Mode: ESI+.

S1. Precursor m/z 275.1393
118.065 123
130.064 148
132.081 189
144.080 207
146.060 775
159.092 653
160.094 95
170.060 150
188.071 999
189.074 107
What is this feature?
C15H19N2O3+; most likely C15H18N2O3 as [M+H]+. No structure assigned. Estimated probability 1.00. Retention 4.1 min.
Possible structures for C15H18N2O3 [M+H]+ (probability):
C4:0 N-Acyl Tryptophan, CCCC(=O)NC(Cc1c[nH]c2ccccc12)C(=O)O (in silico) 7%
3-(1H-indol-3-yl)-2-(2-methylpropanamido)propanoic acid, CC(C)C(=O)NC(Cc1c[nH]c2ccccc12)C(=O)O 5%
something else 88%
Peaks:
118.065 C8H8N+
130.064 C9H8N+
132.081 C9H10N+
144.080 C10H10N+
146.060 C9H8NO+
159.092 C10H11N2+
170.060 C11H8NO+
188.071 C11H10NO2+ (loss of C4H9NO)

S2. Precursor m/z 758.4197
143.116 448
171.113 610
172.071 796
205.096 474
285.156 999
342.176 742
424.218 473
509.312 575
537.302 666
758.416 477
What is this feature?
C36H56N9O9+; most likely C36H55N9O9 as [M+H]+. No structure assigned. Estimated probability 0.95. Retention 4.2 min.
Peaks:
171.113 C8H15N2O2+
172.071 C6H10N3O3+
205.096 C9H11N5O+•
424.218 C19H30N5O6+
537.302 C25H41N6O7+
758.416 precursor

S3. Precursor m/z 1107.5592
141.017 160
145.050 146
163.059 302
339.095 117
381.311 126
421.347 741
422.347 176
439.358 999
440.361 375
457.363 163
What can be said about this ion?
[M+H]+ of C53H86O24; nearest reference CC1(C)CC2C3=CCC4C5(C)CCC(OC6OC(C(=O)O)C(O)C(O)C6OC6OC(CO)C(O)C(O)C6O)C(C)(CO)C5CCC4(C)C3(C)CCC2(C)C(OC2OCC(O)C(OC3OC(CO)C(O)C(O)C3O)C2O)C1O, or a close isomer. Retention 4.2 min.
Peaks:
145.050 C6H9O4+
163.059 C6H11O5+
421.347 C30H45O+
439.358 C30H47O2+

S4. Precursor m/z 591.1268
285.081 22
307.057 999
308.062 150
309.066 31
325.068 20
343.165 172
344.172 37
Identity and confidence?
Ion formula C32H24NaO10+; adduct and structure open. Estimated probability 0.98. Retention 4.2 min.
Peaks:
307.057 C16H12NaO5+

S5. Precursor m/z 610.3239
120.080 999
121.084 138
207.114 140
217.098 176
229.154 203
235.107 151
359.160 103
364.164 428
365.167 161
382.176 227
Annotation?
C32H44N5O7+; most likely C32H43N5O7 as [M+H]+. No structure assigned. Estimated probability 0.97. Retention 4.2 min.
Possible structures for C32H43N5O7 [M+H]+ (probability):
CC(C)CC(NC(=O)C(Cc1ccccc1)NC(=O)C(CO)NC(=O)C(N)Cc1ccccc1)C(=O)N1CCCC1C(=O)O (in silico) 14%
CCC(C)C(NC(=O)C(Cc1ccccc1)NC(=O)C(CO)NC(=O)C(N)Cc1ccccc1)C(=O)N1CCCC1C(=O)O (in silico) 10%
something else 76%
Peaks:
120.080 C8H10N+
217.098 C12H13N2O2+
229.154 C11H21N2O3+
235.107 C12H15N2O3+
359.160 C19H23N2O5+
364.164 C21H22N3O3+
382.176 C21H24N3O4+

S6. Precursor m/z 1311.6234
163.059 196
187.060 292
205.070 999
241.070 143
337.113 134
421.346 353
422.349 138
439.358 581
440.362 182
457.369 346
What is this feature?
Ion formula C61H99O30+; adduct and structure open. Estimated probability 0.98. Retention 4.2 min.
Peaks:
163.059 C6H11O5+
187.060 C8H11O5+
205.070 C8H13O6+
241.070 C11H13O6+
337.113 C13H21O10+
421.346 C30H45O+
439.358 C30H47O2+
457.369 C30H49O3+

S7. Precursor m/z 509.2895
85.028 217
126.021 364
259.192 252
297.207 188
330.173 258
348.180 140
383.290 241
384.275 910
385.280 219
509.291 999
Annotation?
C23H45N2O8S+; most likely C23H44N2O8S as [M+H]+. No structure assigned. Estimated probability 0.93. Retention 4.3 min.
Possible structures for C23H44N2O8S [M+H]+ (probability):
C[N+](C)(C)CC(CC(=O)[O-])OC(=O)CCCCCCCCCCCCC(=O)NCCS(=O)(=O)O (in silico) 22%
something else 78%
Peaks:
85.028 C4H5O2+
259.192 C17H25NO+•
297.207 C17H29O4+
330.173 C16H28NO4S+
383.290 C21H39N2O4+
384.275 C21H38NO5+
509.291 precursor

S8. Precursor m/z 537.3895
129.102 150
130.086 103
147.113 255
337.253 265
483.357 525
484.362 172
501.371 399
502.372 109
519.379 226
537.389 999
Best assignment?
[M+H]+, C30H52N2O6, C1CC2C3C(O)CC4CC(O)CCC4(C)C3CC(O)C2(C)C1C(C)CCC(=O)NC(CCCCN)C(=O)O, Lys-CA [level 2]. Retention 4.4 min.
Peaks:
129.102 C6H13N2O+
130.086 C6H12NO2+
147.113 C6H15N2O2+
483.357 C30H47N2O3+ (loss of 3 H2O)
519.379 C30H51N2O5+ (loss of H2O)
537.389 precursor

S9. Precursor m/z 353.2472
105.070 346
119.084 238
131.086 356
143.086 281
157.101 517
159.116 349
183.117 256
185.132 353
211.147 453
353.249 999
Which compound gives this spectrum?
Ion formula C24H33O2+; adduct and structure open. Estimated probability 0.99. Retention 4.4 min.
Peaks:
105.070 C8H9+
131.086 C10H11+
143.086 C11H11+
157.101 C12H13+
159.116 C12H15+
183.117 C14H15+
185.132 C14H17+
211.147 C16H19+
353.249 precursor

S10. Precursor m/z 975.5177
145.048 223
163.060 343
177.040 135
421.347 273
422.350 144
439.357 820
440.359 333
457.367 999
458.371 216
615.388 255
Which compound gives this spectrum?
C48H79O20+; most likely C48H78O20 as [M+H]+. No structure assigned. Estimated probability 0.94. Retention 4.5 min.
Peaks:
145.048 C6H9O4+
163.060 C6H11O5+
177.040 C6H9O6+
421.347 C30H45O+
439.357 C30H47O2+
457.367 C30H49O3+
615.388 C36H55O8+

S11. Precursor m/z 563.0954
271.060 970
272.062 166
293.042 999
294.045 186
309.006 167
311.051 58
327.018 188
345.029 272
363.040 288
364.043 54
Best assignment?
Ion formula C30H20NaO10+; adduct and structure open. Estimated probability 0.99. Retention 4.5 min.
Peaks:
271.060 C15H11O5+
293.042 C15H10NaO5+

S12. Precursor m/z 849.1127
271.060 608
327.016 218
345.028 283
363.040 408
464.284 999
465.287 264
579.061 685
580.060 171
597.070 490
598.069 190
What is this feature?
No confident match or formula. Retention 4.6 min.

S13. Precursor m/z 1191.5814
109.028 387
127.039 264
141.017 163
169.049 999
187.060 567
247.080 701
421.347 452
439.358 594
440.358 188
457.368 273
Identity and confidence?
C57H91O26+; most likely C57H90O26 as [M+H]+. No structure assigned. Class: Organooxygen compounds. Estimated probability 0.92. Retention 4.6 min.
Peaks:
109.028 C6H5O2+
127.039 C6H7O3+
141.017 C6H5O4+
169.049 C8H9O4+
187.060 C8H11O5+
247.080 C10H15O7+
421.347 C30H45O+
439.358 C30H47O2+
457.368 C30H49O3+

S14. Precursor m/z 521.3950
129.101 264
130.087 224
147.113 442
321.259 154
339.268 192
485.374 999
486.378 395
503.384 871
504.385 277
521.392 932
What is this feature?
[M+H]+ of Lys-DCA (C30H52N2O5); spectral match. C(=O)(O)C(CCCCN)NC(=O)CCC(C)C1CCC2C3CCC4CC(O)CCC4(C)C3CC(O)C12C Alternative with the same formula: Lys-CDCA (CC(CCC(=O)NC(CCCCN)C(=O)O)C1CCC2C3C(O)CC4CC(O)CCC4(C)C3CCC12C). Retention 4.9 min.
Peaks:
129.101 C6H13N2O+
130.087 C6H12NO2+
147.113 C6H15N2O2+
485.374 C30H49N2O3+ (loss of 2 H2O)
503.384 C30H51N2O4+ (loss of H2O)
521.392 precursor

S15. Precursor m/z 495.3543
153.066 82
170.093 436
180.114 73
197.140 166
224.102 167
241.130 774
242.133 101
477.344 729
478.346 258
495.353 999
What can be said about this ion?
C26H47N4O5+; most likely C26H46N4O5 as [M+H]+. No structure assigned. Estimated probability 0.97. Retention 4.9 min.
Possible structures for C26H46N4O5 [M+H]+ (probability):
CCCCCCCCCCCCCC(O)CC(=O)NCCC(=O)NC(Cc1cncn1C)C(=O)O (in silico) 6%
Cn1cncc1CC(NC(=O)CCNC(=O)CCCCCCCCCCCCCCCO)C(=O)O (in silico) 4%
something else 90%
Peaks:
153.066 C7H9N2O2+
170.093 C7H12N3O2+
197.140 C9H17N4O+
224.102 C10H14N3O3+
241.130 C10H17N4O3+
477.344 C26H45N4O4+ (loss of H2O)
495.353 precursor

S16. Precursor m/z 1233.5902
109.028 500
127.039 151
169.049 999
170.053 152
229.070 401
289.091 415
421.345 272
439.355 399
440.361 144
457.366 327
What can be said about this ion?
Ion formula C59H93O27+; adduct and structure open. Estimated probability 0.97. Retention 4.9 min.
Peaks:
109.028 C6H5O2+
127.039 C6H7O3+
169.049 C8H9O4+
229.070 C10H13O6+
289.091 C12H17O8+
421.345 C30H45O+
457.366 C30H49O3+

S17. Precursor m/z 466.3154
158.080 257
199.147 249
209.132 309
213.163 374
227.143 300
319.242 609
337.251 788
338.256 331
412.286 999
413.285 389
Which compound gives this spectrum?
Neutral formula C26H43NO6 ([M+H]+); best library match glycocholic acid, SMILES CC(CCC(=O)NCC(=O)O)C1CCC2C3C(O)CC4CC(O)CCC4(C)C3CC(O)C12C. Retention 4.9 min.
Peaks:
158.080 C7H12NO3+
209.132 C16H17+
213.163 C16H21+
227.143 C16H19O+
319.242 C24H31+
337.251 C24H33O+
412.286 C26H38NO3+ (loss of 3 H2O)

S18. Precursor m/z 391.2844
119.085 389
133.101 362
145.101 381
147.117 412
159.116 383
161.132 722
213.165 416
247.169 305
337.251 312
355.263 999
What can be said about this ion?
C24H39O4+; most likely C24H38O4 as [M+H]+. No structure assigned. Estimated probability 0.78. Retention 5.0 min.
Possible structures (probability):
CC(CCC(=O)O)C1CCC2C3CC(=O)C4CC(O)CCC4(C)C3CCC12C as [M+H]+ 16%
3beta,7beta-Dihydroxychol-5-en-24-oic Acid, CC(CCC(=O)O)C1CCC2C3C(O)C=C4CC(O)CCC4(C)C3CCC12C as [M+H]+ 6%
Muricholic acid, CC(CCC(=O)O)C1CCC2C3C(O)C(O)C4CC(O)CCC4(C)C3CCC12C as [M+H-H2O]+ 4%
12alpha-hydroxy-3-oxo-5beta-cholan-24-oate, CC(CCC(=O)O)C1CCC2C3CCC4CC(=O)CCC4(C)C3CC(O)C12C as [M+H]+ 4%
something else 70%
Peaks:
119.085 C9H11+
133.101 C10H13+
145.101 C11H13+
147.117 C11H15+
159.116 C12H15+
161.132 C12H17+
247.169 C16H23O2+
337.251 C24H33O+ (loss of 3 H2O)
355.263 C24H35O2+ (loss of 2 H2O)

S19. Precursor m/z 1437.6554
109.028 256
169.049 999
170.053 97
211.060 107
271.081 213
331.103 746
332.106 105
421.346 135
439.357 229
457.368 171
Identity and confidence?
[M+H]+ of soyasaponin Ab (C67H104O33); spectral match. CC(=O)OCC1OC(OC2C(O)COC(OC3C(O)C(C)(C)CC4C5=CCC6C7(C)CCC(OC8OC(C(=O)O)C(O)C(O)C8OC8OC(CO)C(O)C(O)C8OC8OC(CO)C(O)C(O)C8O)C(C)(CO)C7CCC6(C)C5(C)CCC43C)C2O)C(OC(C)=O)C(OC(C)=O)C1OC(C)=O Stereochemistry is not determined. Retention 5.0 min.

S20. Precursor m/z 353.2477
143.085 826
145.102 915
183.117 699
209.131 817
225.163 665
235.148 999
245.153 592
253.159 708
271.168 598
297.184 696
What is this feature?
Ion formula C24H33O2+; adduct and structure open. Estimated probability 1.00. Retention 5.0 min.
Peaks:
143.085 C11H11+
145.102 C11H13+
183.117 C14H15+
209.131 C16H17+
225.163 C17H21+
235.148 C18H19+
245.153 C16H21O2+
253.159 C18H21O+
271.168 C18H23O2+ (loss of C6H10)
297.184 C20H25O2+ (loss of C4H8)

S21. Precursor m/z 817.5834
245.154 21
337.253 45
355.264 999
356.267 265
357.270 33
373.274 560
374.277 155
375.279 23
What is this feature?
Ion formula C48H81O10+; adduct and structure open. Estimated probability 1.00. Retention 5.4 min.
Possible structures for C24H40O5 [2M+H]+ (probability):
cholic acid, CC(CCC(=O)O)C1CCC2C3C(O)CC4CC(O)CCC4(C)C3CC(O)C12C 30%
something else 70%
Peaks:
337.253 C24H33O+
355.264 C24H35O2+
373.274 C24H37O3+

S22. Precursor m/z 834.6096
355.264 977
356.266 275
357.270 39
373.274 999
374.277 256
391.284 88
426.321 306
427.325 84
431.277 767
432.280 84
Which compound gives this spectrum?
Ion formula C48H84NO10+; adduct and structure open. Class: Steroids and steroid derivatives. Estimated probability 0.97. Retention 5.4 min.
Peaks:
355.264 C24H35O2+
373.274 C24H37O3+
391.284 C24H39O4+
426.321 C24H44NO5+

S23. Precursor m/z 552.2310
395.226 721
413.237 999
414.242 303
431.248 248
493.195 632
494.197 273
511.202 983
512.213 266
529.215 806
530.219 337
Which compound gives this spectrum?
Unknown. Retention 5.4 min.

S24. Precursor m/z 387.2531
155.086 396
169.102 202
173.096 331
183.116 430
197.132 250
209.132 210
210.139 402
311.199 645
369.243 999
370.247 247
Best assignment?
Ion formula C24H35O4+; adduct and structure open. Estimated probability 1.00. Retention 5.5 min.
Peaks:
155.086 C12H11+
169.102 C13H13+
173.096 C12H13O+
183.116 C14H15+
197.132 C15H17+
209.132 C16H17+
210.139 C16H18+•
311.199 C21H27O2+ (loss of C3H8O2)
369.243 C24H33O3+ (loss of H2O)

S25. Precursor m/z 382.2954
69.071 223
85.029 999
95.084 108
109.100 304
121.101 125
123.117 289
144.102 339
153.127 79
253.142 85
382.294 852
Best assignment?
Ion formula C22H40NO4+; adduct and structure open. Estimated probability 1.00. Retention 5.7 min.
Peaks:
69.071 C5H9+
85.029 C4H5O2+
109.100 C8H13+
121.101 C9H13+
123.117 C9H15+
144.102 C7H14NO2+
153.127 C10H17O+
382.294 precursor

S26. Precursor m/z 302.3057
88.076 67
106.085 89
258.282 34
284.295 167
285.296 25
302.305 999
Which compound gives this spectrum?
Ion formula C18H40NO2+; adduct and structure open. Estimated probability 1.00. Retention 5.9 min.
Peaks:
284.295 C18H38NO+ (loss of H2O)
302.305 precursor

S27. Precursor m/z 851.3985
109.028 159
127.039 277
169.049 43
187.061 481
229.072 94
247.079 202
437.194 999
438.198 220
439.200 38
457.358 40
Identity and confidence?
Ion formula C48H60NaO12+; adduct and structure open. Estimated probability 0.90. Retention 5.9 min.
Peaks:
109.028 C6H5O2+
127.039 C6H7O3+
169.049 C8H9O4+
187.061 C8H11O5+
247.079 C8H16NaO7+

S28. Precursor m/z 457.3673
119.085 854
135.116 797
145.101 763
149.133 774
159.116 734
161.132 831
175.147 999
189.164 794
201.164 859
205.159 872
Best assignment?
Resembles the [M+H]+ spectrum of Soyaspongenol C (CC1(C)C=CC2(C)CCC3(C)C(=CCC4C5(C)CCC(O)C(C)(CO)C5CCC43C)C2C1, m/z 441.3727); the precursor differs by +O. That gives C30H48O3 ([M+H]+). Reads as an extra oxygen (hydroxylated or oxidized form). Treat the relationship as a lead only. Retention 6.0 min.
Peaks:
119.085 C9H11+
135.116 C10H15+
145.101 C11H13+
149.133 C11H17+
159.116 C12H15+
161.132 C12H17+
175.147 C13H19+
189.164 C14H21+
201.164 C15H21+
205.159 C14H21O+

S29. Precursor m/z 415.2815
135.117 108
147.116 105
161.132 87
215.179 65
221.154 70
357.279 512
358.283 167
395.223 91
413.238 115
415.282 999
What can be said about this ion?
Ion formula C24H40NaO4+; adduct and structure open. Class: Steroids and steroid derivatives. Estimated probability 1.00. Retention 6.1 min.
Peaks:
135.117 C10H15+
147.116 C11H15+
161.132 C12H17+
215.179 C16H23+
221.154 C14H21O2+
357.279 C24H37O2+ (loss of H3NaO2)
415.282 precursor

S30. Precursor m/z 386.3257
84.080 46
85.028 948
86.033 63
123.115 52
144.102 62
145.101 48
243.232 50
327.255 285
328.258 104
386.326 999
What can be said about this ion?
Lipid: CAR 15:0 (C22H43NO4, [M+H]+). Retention 6.3 min.
Peaks:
84.080 C5H10N+
85.028 C4H5O2+
144.102 C7H14NO2+
145.101 C11H13+
243.232 C15H31O2+
386.326 precursor

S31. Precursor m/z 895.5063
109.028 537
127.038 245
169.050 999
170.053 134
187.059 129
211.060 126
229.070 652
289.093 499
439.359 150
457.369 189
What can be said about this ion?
Ion formula C47H75O16+; adduct and structure open. Class: Prenol lipids. Estimated probability 0.94. Retention 6.3 min.
Peaks:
109.028 C6H5O2+
127.038 C6H7O3+
169.050 C8H9O4+
211.060 C10H11O5+
229.070 C10H13O6+
457.369 C30H49O3+

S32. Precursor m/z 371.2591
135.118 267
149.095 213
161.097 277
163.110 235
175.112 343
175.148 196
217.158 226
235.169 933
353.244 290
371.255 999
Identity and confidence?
[M+H]+ of C24H34O3; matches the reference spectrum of CC(CCC(=O)O)C1CCC2C3=CC=C4CC(=O)CCC4(C)C3CCC21C. Retention 6.6 min.
Peaks:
161.097 C11H13O+
175.112 C12H15O+
175.148 C13H19+
217.158 C15H21O+
235.169 C15H23O2+
371.255 precursor

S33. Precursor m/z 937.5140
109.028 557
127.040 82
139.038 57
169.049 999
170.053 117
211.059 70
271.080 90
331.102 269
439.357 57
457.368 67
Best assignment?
Ion formula C49H77O17+; adduct and structure open. Estimated probability 0.94. Retention 6.7 min.
Peaks:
109.028 C6H5O2+
139.038 C7H7O3+
169.049 C8H9O4+
271.080 C12H15O7+
331.102 C14H19O9+
439.357 C30H47O2+
457.368 C30H49O3+

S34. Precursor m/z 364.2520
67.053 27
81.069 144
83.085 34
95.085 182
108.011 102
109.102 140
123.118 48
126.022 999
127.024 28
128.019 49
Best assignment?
[M+H]+ of Tau-C16:0 (C18H37NO4S); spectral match. C(CCCCCCC)CCCCCCCC(=O)NCCS(=O)(=O)O The spectrum does not place double bonds or branches. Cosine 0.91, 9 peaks. Retention 6.8 min.
Peaks:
81.069 C6H9+
83.085 C6H11+
95.085 C7H11+
108.011 C2H6NO2S+
109.102 C8H13+
126.022 C2H8NO3S+

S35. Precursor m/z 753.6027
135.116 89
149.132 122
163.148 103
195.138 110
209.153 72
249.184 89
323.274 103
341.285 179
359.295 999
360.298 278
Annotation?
Ion formula C48H81O6+; adduct and structure open. Estimated probability 1.00. Retention 7.1 min.
Peaks:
135.116 C10H15+
149.132 C11H17+
163.148 C12H19+
195.138 C12H19O2+
209.153 C13H21O2+
249.184 C16H25O2+
323.274 C24H35+
341.285 C24H37O+
359.295 C24H39O2+

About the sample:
Organism: Acinonyx jubatus
Mass spectrometer: maXis
Preparation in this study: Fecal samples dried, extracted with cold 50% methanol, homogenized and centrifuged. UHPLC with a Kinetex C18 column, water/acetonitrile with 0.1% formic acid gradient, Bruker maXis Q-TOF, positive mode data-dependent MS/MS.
This injection: extract: 50% methanol; material: feces; treatment: beef-only diet; method: C18 UHPLC, maXis Q-TOF, positive mode
Title: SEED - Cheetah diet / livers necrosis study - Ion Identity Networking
